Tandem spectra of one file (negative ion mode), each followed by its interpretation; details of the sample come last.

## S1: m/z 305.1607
strong (>30%): 97.0658 [C6H9O-] 145.0871 [C7H13O3- (C7H12O4 lost)] 305.1601 [C14H25O7- precursor]
medium (5-30%): 59.0138 [C2H3O2-] 73.0295 [C3H5O2-] 85.0295 [C4H5O2-] 85.0659 [C5H9O-] 115.0766 [C6H11O2- (C8H14O5 lost)] 125.0610 [C7H9O2- (C7H16O5 lost)] 261.1703
Which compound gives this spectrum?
The ion is C14H25O7-. Confidence 0.99. CE 27.5.

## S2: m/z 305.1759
strong (>30%): 71.0502 [C4H7O-] 287.1653 [C18H23O3- (H2O lost)] 305.1757 [C18H25O4- precursor]
medium (5-30%): 95.0502 [C6H7O-] 109.0659 [C7H9O- (C11H16O3 lost)] 165.0921 [C10H13O2- (C8H12O2 lost)] 189.1284 [C13H17O- (C5H8O3 lost)] 243.1751 [C17H23O- (CH2O3 lost)] 249.1494 [C15H21O3- (C3H4O lost)] 288.1687
Identity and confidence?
Ion C18H25O4-, likely [M-H]- of C18H26O4; structure open. Confidence 0.99. CE 27.5.
Candidates for C18H26O4 [M-H]-, with the chance of each: 9% CCC(O)C=CC1C(=O)C=CC1CC=CCCCCC(=O)O | 5% CCC(=O)C=CC1=C(CCCCCCCC(=O)O)C(=O)CC1 (in silico) | 86% not listed

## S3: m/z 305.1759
strong (>30%): 287.1653 [C18H23O3- (H2O lost)] 305.1756 [C18H25O4- precursor]
medium (5-30%): 59.0137 [C2H3O2-] 71.0502 [C4H7O-] 95.0507 [C6H7O-] 109.0658 [C7H9O- (C11H16O3 lost)] 165.0919 [C10H13O2- (C8H12O2 lost)] 189.1280 [C13H17O- (C5H8O3 lost)] 243.1750 [C17H23O- (CH2O3 lost)] 249.1489
What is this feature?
Ion C18H25O4-, likely [M-H]- of C18H26O4; structure open. Confidence 0.96. CE 27.5.
Candidates for C18H26O4 [M-H]-, with the chance of each: 9% CCC(O)C=CC1C(=O)C=CC1CC=CCCCCC(=O)O | 5% CCC(=O)C=CC1=C(CCCCCCCC(=O)O)C(=O)CC1 (in silico) | 86% not listed

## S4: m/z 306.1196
strong (>30%): 61.9883
medium (5-30%): 59.0139 [C2H3O2-] 71.0138 [C3H3O2-]
weak (<5%): 70.0519 85.0296 96.9600 103.0401 128.0349 143.0466 157.0516
Best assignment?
The ion is C12H20NO8-. Confidence 0.99. CE 27.5.

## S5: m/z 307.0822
strong (>30%): 85.0295 [C4H5O2-] 145.0295 [C9H5O2- (C6H10O5 lost)]
medium (5-30%): 57.0345 [C3H5O-] 117.0347 [C8H5O- (C7H10O6 lost)] 187.0763 [C12H11O2- (C3H4O5 lost)]
weak (<5%): 59.0138 71.0137 146.0327 161.0245 [C9H5O3- (C6H10O4 lost)] 161.0454 [C6H9O5- (C9H6O2 lost)]
Which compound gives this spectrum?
Ion C15H15O7-, likely [M-H]- of C15H16O7; structure open. Confidence 0.99. CE 27.5.
Candidates for C15H16O7 [M-H]-, with the chance of each: 9% COC(=O)C(CCC(=O)O)OC(=O)C=Cc1ccc(O)cc1 (in silico) | 4% COC(=O)CCC(OC(=O)C=Cc1ccc(O)cc1)C(=O)O (in silico) | 87% not listed

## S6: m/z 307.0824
strong (>30%): 85.0295 [C4H5O2-] 145.0296 [C9H5O2- (C6H10O5 lost)]
medium (5-30%): 57.0345 [C3H5O-] 71.0138 [C3H3O2-] 96.9601 117.0347 [C8H5O- (C7H10O6 lost)] 161.0456 [C6H9O5- (C9H6O2 lost)] 187.0765 [C12H11O2- (C3H4O5 lost)]
weak (<5%): 59.0138 146.0329
Annotation?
Ion C15H15O7-, likely [M-H]- of C15H16O7; structure open. Confidence 0.99. CE 27.5.
Candidates for C15H16O7 [M-H]-, with the chance of each: 9% COC(=O)C(CCC(=O)O)OC(=O)C=Cc1ccc(O)cc1 (in silico) | 4% COC(=O)CCC(OC(=O)C=Cc1ccc(O)cc1)C(=O)O (in silico) | 87% not listed

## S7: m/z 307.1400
strong (>30%): 59.0138 [C2H3O2-]
medium (5-30%): 71.0138 [C3H3O2-] 89.0245 [C3H5O3-] 307.1398 [C13H23O8- precursor]
weak (<5%): 101.0244 113.0243 119.0350
Best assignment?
Ion C13H23O8-, likely [M-H]- of C13H24O8; structure open. Confidence 0.97. CE 27.5.

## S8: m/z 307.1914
strong (>30%): 289.1808 [C18H25O3- (H2O lost)] 307.1912 [C18H27O4- precursor]
medium (5-30%): 125.0973 [C8H13O- (C10H14O3 lost)] 163.1129 [C11H15O- (C7H12O3 lost)] 185.1182 [C10H17O3- (C8H10O lost)] 191.1441 [C13H19O- (C5H8O3 lost)] 207.1028 [C12H15O3- (C6H12O lost)] 225.1132 [C12H17O4- (C6H10 lost)] 245.1909 [C17H25O- (CH2O3 lost)] 290.1835
What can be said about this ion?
The ion is C18H27O4-. Confidence 1.00. CE 27.5.

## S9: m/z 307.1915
strong (>30%): 245.1910 [C17H25O- (CH2O3 lost)] 289.1809 [C18H25O3- (H2O lost)] 307.1916 [C18H27O4- precursor]
medium (5-30%): 125.0972 [C8H13O- (C10H14O3 lost)] 137.0972 [C9H13O- (C9H14O3 lost)] 163.1129 [C11H15O- (C7H12O3 lost)] 185.1183 [C10H17O3- (C8H10O lost)] 191.1440 [C13H19O- (C5H8O3 lost)] 207.1022 [C12H15O3- (C6H12O lost)] 290.1843
Best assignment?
The ion is C18H27O4-. Confidence 1.00. CE 27.5.

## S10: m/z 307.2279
strong (>30%): 275.2014 [C18H27O2- (CH4O lost)] 307.2278 [C19H31O3- precursor]
medium (5-30%): 179.1444 [C12H19O- (C7H12O2 lost)] 205.1597 [C14H21O- (C5H10O2 lost)] 223.1340 [C13H19O3- (C6H12 lost)] 231.2116 [C17H27- (C2H4O3 lost)] 276.2049
weak (<5%): 59.0139 [C2H3O2-] 177.1289 [C12H17O- (C7H14O2 lost)] 195.1389 [C12H19O2- (C7H12O lost)]
Identity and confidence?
Ion C19H31O3-, likely [M-H]- of C19H32O3; structure open. Confidence 0.96. CE 27.5.
Candidates for C19H32O3 [M-H]-, with the chance of each: 34% 13-methoxyoctadeca-9,11,15-trienoic acid, CCC=CCC(C=CC=CCCCCCCCC(=O)O)OC | 11% CCCCCC=CC(C=CCC=CCCCCC(=O)O)OC | 6% 9-methoxyoctadeca-10,12,15-trienoic acid, CCC=CCC=CC=CC(CCCCCCCC(=O)O)OC | 49% not listed

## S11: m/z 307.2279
strong (>30%): 275.2016 [C18H27O2- (CH4O lost)]
medium (5-30%): 231.2115 [C17H27- (C2H4O3 lost)] 276.2050 307.2278 [C19H31O3- precursor]
weak (<5%): 59.0137
Identity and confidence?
Ion C19H31O3-, likely [M-H]- of C19H32O3; structure open. Confidence 0.98. CE 27.5.
Candidates for C19H32O3 [M-H]-, with the chance of each: 34% 13-methoxyoctadeca-9,11,15-trienoic acid, CCC=CCC(C=CC=CCCCCCCCC(=O)O)OC | 11% CCCCCC=CC(C=CCC=CCCCCC(=O)O)OC | 6% 9-methoxyoctadeca-10,12,15-trienoic acid, CCC=CCC=CC=CC(CCCCCCCC(=O)O)OC | 49% not listed

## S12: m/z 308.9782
strong (>30%): 78.9590 [O3P-] 96.9696 [H2O4P-]
medium (5-30%): 134.9162 158.9254 176.9357 [H3O7P2- (C5H8O4 lost)] 211.0013 [C5H8O7P- (H3PO4 lost)] 308.9781 [C5H11O11P2- precursor]
weak (<5%): 138.9800
What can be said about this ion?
Ion C5H11O11P2-, likely [M-H]- of C5H12O11P2; structure open. Confidence 0.95. CE 27.5.
Candidates for C5H12O11P2 [M-H]-, with the chance of each: 46% Ribose 1,5-bisphosphate, O=P(O)(O)OCC1OC(OP(=O)(O)O)C(O)C1O | 3% Ribulose 1,5-bisphosphate, O=C(COP(=O)(O)O)C(O)C(O)COP(=O)(O)O | 51% not listed

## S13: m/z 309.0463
strong (>30%): 59.0138 [C2H3O2-] 71.0138 [C3H3O2-] 75.0087 [C2H3O3-] 103.0037 [C3H3O4-]
medium (5-30%): 78.9591 85.0295 [C4H5O2-] 89.0245 [C3H5O3-] 96.9695 142.9983 [C5H3O5- (C5H10O6 lost)] 173.0089 [C6H5O6- (C4H8O5 lost)]
What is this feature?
Ion C10H13O11-, likely [M-H]- of C10H14O11; structure open. Confidence 0.92. CE 27.5.

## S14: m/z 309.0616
strong (>30%): 85.0295 [C4H5O2-] 96.9601 147.0299 [C5H7O5- (C9H6O3 lost)]
medium (5-30%): 57.0345 [C3H5O-] 59.0137 [C2H3O2-] 72.9930 [C2HO3-] 129.0194 [C5H5O4- (C9H8O4 lost)] 135.0453 [C8H7O2- (C6H6O6 lost)] 179.0349 [C9H7O4- (C5H6O4 lost)]
weak (<5%): 110.9758
What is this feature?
Ion C14H13O8-, likely [M-H]- of C14H14O8; structure open. Confidence 0.96. CE 27.5.
Candidates for C14H14O8 [M-H]-, with the chance of each: 30% 2-[3-(3,4-dihydroxyphenyl)prop-2-enoyloxy]pentanedioic acid, O=C(O)CCC(OC(=O)C=Cc1ccc(O)c(O)c1)C(=O)O | 70% not listed

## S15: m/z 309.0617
strong (>30%): 85.0295 [C4H5O2-] 147.0300 [C5H7O5- (C9H6O3 lost)] 161.0245 [C9H5O3- (C5H8O5 lost)]
medium (5-30%): 57.0345 [C3H5O-] 133.0296 [C8H5O2- (C6H8O6 lost)]
weak (<5%): 59.0139 84.0218 135.0454 [C8H7O2- (C6H6O6 lost)] 179.0352 309.0622 [C14H13O8- precursor]
Which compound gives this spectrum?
The ion is C14H13O8-. Confidence 1.00. CE 27.5.

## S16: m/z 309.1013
strong (>30%): 96.9601 [HO4S-] 110.9758 [CH3O4S- (C11H18O3 lost)] 309.1012 [C12H21O7S- precursor]
weak (<5%): 59.0138 79.9573
Identity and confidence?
Ion C12H21O7S-, likely [M-H]- of C12H22O7S; structure open. Confidence 0.88. CE 27.5.

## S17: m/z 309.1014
strong (>30%): 96.9601 [HO4S-] 309.1013 [C12H21O7S- precursor]
medium (5-30%): 85.0295 [C4H5O2-] 110.9758 [CH3O4S- (C11H18O3 lost)] 133.0143 [C4H5O5- (C8H16O2S lost)] 134.0374 193.0505 [C10H9O4- (C2H12O3S lost)]
weak (<5%): 79.9572 115.0039 147.0300 [C5H7O5- (C7H14O2S lost)]
Which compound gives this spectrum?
Ion C12H21O7S-, likely [M-H]- of C12H22O7S; structure open. Confidence 0.86. CE 27.5.

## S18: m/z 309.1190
strong (>30%): 59.0138 [C2H3O2-] 71.0138 [C3H3O2-] 309.1188 [C12H21O9- precursor]
medium (5-30%): 85.0295 [C4H5O2-] 89.0244 [C3H5O3-] 101.0244 [C4H5O3-] 113.0244 [C5H5O3- (C7H16O6 lost)] 119.0350 [C4H7O4- (C8H14O5 lost)] 129.0559 [C6H9O3- (C6H12O6 lost)]
weak (<5%): 72.9930 [C2HO3-]
Identity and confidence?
The ion is C12H21O9-. Confidence 1.00. CE 27.5.

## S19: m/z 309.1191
strong (>30%): 59.0138 [C2H3O2-] 71.0138 [C3H3O2-] 89.0245 [C3H5O3-] 309.1190 [C12H21O9- precursor]
medium (5-30%): 85.0295 [C4H5O2-] 101.0244 [C4H5O3-] 113.0245 [C5H5O3- (C7H16O6 lost)] 119.0350 [C4H7O4- (C8H14O5 lost)] 147.0300 [C5H7O5- (C7H14O4 lost)] 161.0244 [C9H5O3- (C3H16O6 lost)]
Identity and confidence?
Ion C12H21O9-, likely [M-H]- of C12H22O9; structure open. Confidence 0.98. CE 27.5.

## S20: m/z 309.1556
strong (>30%): 59.0138 [C2H3O2-]
weak (<5%): 71.0138 85.0296 101.0242 161.0253 249.1340
Identity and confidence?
The ion is C13H25O8-. Confidence 1.00. CE 27.5.

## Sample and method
Organism listed for the study: Begonia cucullata
MS platform: Q Exactive
Project: Reference metabolome of Begonia cucullata, several tissues, redundant spectra removed
